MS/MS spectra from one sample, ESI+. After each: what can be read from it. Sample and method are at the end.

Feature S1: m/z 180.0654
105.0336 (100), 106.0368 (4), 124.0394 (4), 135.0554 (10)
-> Assigned ions: 124.0394 C6H6NO2+, 105.0336 C7H5O+. Ion formula C9H10NO3+; adduct and structure open. Confidence 1.00. RT 0.8 min.

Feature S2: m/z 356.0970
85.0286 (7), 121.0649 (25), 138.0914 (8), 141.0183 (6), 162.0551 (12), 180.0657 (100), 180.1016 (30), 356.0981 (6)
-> Peaks explained: 180.1016 C10H14NO2+, 180.0657 C9H10NO3+, 162.0551 C9H8NO2+, 121.0649 C8H9O+. Ion formula probably C15H18NO9+. Confidence 0.60. RT 0.8 min.

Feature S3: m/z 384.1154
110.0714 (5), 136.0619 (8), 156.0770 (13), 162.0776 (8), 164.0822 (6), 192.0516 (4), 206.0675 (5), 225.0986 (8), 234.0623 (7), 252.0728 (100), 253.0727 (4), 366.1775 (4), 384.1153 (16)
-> [M+H]+ of C14H17N5O8. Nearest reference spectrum S-N6-succinyladenosine, O=C(O)CC(Nc1ncnc2c1ncn2C1OC(CO)C(O)C1O)C(=O)O; the fit is partial, so an isomer is as likely. RT 0.9 min.

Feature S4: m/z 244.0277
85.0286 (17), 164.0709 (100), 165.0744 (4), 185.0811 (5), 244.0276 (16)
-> Best formula C9H9NO5S as [M+H]+; not identified further. RT 0.9 min.

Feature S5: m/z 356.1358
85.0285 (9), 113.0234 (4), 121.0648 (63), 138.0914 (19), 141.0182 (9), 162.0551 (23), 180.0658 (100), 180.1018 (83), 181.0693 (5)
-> Ion C16H22NO8+, likely [M+H]+ of C16H21NO8; structure open. Class: Organooxygen compounds. Confidence 0.96. RT 0.9 min.
Possible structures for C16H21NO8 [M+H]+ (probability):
- CC(=O)NCCc1ccc(OC2OC(C(=O)O)C(O)C(O)C2O)cc1 (in silico) (0.21)
- something else (0.79)

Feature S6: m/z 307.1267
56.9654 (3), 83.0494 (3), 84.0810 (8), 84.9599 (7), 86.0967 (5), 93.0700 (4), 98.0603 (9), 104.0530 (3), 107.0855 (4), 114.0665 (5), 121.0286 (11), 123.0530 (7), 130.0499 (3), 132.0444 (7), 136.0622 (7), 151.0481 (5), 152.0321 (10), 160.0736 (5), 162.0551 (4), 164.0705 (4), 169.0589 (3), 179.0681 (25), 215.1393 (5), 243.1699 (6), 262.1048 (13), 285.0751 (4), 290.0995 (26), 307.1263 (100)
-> Main product ions: 290.0995 C13H17NNaO5+, 179.0681 C8H12NaO3+. Ion C13H20N2NaO5+, likely [M+Na]+ of C13H20N2O5; structure open. Class: Carboxylic acids and derivatives. Confidence 0.98. RT 1.0 min.

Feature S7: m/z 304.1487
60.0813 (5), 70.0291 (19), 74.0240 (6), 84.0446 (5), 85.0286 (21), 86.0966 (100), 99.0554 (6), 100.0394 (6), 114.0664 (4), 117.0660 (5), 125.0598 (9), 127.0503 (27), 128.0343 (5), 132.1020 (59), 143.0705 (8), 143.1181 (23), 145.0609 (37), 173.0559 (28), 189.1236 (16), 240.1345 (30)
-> Ion C12H22N3O6+, likely [M+H]+ of C12H21N3O6; structure open. Class: Polypeptides. Confidence 0.97. RT 1.1 min.
Possible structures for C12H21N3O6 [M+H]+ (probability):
- Asp-Gly-Leu, CC(C)CC(NC(=O)CNC(=O)C(N)CC(=O)O)C(=O)O (0.16)
- Asp-Gly-Ile, CCC(C)C(NC(=O)CNC(=O)C(N)CC(=O)O)C(=O)O (0.09)
- something else (0.75)

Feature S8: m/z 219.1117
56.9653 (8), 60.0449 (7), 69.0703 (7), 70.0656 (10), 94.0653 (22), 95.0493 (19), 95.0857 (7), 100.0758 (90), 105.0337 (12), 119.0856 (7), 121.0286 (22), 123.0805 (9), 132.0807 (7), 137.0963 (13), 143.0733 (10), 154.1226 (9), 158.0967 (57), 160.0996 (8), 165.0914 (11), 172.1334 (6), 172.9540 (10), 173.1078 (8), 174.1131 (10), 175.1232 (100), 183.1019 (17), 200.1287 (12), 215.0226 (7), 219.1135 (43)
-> Ion formula C12H15N2O2+; adduct and structure open. Confidence 0.96. RT 1.1 min.

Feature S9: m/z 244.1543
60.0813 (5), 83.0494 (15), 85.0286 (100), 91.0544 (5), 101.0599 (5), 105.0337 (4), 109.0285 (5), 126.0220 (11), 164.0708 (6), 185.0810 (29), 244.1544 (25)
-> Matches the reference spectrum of CAR 5:1: C12H22NO4, ion [M]+. The chain is known only by its carbons and double bonds. RT 1.1 min.

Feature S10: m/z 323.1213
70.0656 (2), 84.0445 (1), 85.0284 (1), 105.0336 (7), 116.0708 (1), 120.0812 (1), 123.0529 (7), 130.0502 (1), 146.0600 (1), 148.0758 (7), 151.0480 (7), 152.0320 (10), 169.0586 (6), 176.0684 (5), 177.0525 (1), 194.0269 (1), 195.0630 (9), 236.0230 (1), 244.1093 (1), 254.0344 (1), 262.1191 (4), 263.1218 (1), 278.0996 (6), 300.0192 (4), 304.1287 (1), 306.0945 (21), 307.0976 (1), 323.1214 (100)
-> Ion C13H20N2NaO6+, likely [M+Na]+ of C13H20N2O6; structure open. Confidence 0.93. RT 1.1 min.

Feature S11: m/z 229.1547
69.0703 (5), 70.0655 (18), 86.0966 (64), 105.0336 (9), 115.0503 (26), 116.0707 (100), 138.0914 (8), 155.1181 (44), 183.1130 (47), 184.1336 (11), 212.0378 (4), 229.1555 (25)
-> Ion C11H21N2O3+, likely [M+H]+ of C11H20N2O3; structure open. Confidence 0.89. RT 1.2 min.

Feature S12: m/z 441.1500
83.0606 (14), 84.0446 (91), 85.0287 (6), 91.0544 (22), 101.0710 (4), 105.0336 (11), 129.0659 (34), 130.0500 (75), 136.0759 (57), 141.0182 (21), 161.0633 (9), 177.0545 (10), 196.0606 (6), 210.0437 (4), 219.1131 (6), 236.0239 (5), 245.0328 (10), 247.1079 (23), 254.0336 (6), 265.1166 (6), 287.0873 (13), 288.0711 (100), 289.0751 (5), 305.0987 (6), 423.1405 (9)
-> Ion C19H25N2O10+, likely [M+H]+ of C19H24N2O10; structure open. Confidence 0.97. RT 1.2 min.
Possible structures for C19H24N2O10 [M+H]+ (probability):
- NC(=O)CCC(NC(=O)Cc1ccccc1)C(=O)OC1OC(C(=O)O)C(O)C(O)C1O (in silico) (0.13)
- something else (0.87)

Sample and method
Organism: Homo sapiens
MS platform: Q Exactive
Material: urine
Clinical group: healthy
Method: C18 positive ESI, Q Exactive
Extract: methanol
Dataset: Amerindians UrbanizationGradient
